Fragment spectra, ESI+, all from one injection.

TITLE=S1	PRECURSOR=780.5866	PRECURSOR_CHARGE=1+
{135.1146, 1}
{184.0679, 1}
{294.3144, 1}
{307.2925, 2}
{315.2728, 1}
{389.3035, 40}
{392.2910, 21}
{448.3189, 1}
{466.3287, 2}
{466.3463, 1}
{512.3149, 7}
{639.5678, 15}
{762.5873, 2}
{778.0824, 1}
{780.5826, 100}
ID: Level 3: C45H82NO7P | [M+H]+ | PE O-40:5 or isomer. Compound class: ether phosphatidylethanolamine. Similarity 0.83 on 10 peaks. Retention 7.7 min.
Annotated peaks: 294.3144 = C20H40N+ | 389.3035 = C25H41O3+ | 392.2910 = C20H43NO4P+ | 448.3189 = C23H47NO5P+ | 512.3149 = C27H47NO6P+ | 639.5678 = C43H75O3+ (C2H8NO4P lost) | 780.5826 = C45H83NO7P+ (precursor)

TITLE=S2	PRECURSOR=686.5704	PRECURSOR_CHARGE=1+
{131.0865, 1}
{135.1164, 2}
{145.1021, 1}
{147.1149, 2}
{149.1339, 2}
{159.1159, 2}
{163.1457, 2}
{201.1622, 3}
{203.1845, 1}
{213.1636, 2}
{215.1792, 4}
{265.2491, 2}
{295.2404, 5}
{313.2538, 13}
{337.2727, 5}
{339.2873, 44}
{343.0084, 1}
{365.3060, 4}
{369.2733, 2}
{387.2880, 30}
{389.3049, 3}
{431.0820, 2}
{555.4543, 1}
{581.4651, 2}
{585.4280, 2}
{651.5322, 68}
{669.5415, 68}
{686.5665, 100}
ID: Head-group and chain ions give diacylglycerol: DG 18:1_22:5, C43H72O5, [M+NH4]+. Retention 7.8 min.
Annotated peaks: 201.1622 = C15H21+ | 215.1792 = C16H23+ | 295.2404 = C22H31+ | 313.2538 = C22H33O+ | 337.2727 = C21H37O3+ | 339.2873 = C21H39O3+ | 365.3060 = C23H41O3+ | 387.2880 = C25H39O3+ | 389.3049 = C25H41O3+ | 651.5322 = C43H71O4+ (H2O + NH3 lost) | 669.5415 = C43H73O5+ (NH3 lost) | 686.5665 = C43H76NO5+ (precursor)

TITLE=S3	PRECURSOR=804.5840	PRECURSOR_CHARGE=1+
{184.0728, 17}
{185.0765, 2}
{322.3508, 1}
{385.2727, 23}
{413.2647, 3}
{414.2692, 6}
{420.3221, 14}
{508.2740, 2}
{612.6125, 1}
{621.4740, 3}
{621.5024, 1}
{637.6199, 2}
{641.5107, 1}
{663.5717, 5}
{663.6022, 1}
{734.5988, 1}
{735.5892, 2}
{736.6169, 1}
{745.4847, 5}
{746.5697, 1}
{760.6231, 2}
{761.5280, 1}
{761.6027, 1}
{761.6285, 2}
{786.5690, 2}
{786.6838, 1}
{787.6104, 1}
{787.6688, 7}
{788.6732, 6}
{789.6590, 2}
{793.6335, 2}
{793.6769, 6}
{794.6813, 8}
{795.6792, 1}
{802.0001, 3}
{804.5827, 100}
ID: The ion is C47H83NO7P+. Class: Glycerophospholipids. (p = 0.96). Retention 7.8 min.
Annotated peaks: 184.0728 = C5H15NO4P+ | 413.2647 = C19H42O7P+ | 420.3221 = C22H47NO4P+ | 663.5717 = C45H75O3+ (C2H8NO4P lost) | 804.5827 = C47H83NO7P+ (precursor)

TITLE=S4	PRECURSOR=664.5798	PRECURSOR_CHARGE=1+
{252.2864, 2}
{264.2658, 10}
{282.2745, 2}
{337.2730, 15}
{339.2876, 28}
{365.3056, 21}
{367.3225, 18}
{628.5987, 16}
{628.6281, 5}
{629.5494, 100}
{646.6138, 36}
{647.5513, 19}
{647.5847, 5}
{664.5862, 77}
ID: Best ion formula, uncertain: C41H78NO5+. Retention 8.2 min.
Annotated peaks: 337.2730 = C21H37O3+ | 339.2876 = C21H39O3+ | 365.3056 = C23H41O3+ | 367.3225 = C23H43O3+ | 629.5494 = C41H73O4+ (H2O + NH3 lost) | 664.5862 = C41H78NO5+ (precursor)

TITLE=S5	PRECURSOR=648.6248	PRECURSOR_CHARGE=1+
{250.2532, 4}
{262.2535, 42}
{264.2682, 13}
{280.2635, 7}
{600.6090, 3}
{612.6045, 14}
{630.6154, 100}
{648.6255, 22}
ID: Likely formula C42H81NO3 ([M+H]+, ion C42H82NO3+). Class: Sphingolipids. (p = 0.99). Retention 8.6 min.
Annotated peaks: 250.2532 = C17H32N+ | 262.2535 = C18H32N+ | 264.2682 = C18H34N+ | 280.2635 = C18H34NO+ | 612.6045 = C42H78NO+ (2 H2O lost) | 630.6154 = C42H80NO2+ (H2O lost) | 648.6255 = C42H82NO3+ (precursor)

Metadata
Organism: Homo sapiens
Study design: Plasma lipidomics of patients with metabolic syndrome across several clinic visits, compared with control subjects. Pooled plasma, experiment pools and lipid standards serve as quality controls.
This injection: material: plasma; clinical group: metabolic syndrome; time: visit 4
Dataset: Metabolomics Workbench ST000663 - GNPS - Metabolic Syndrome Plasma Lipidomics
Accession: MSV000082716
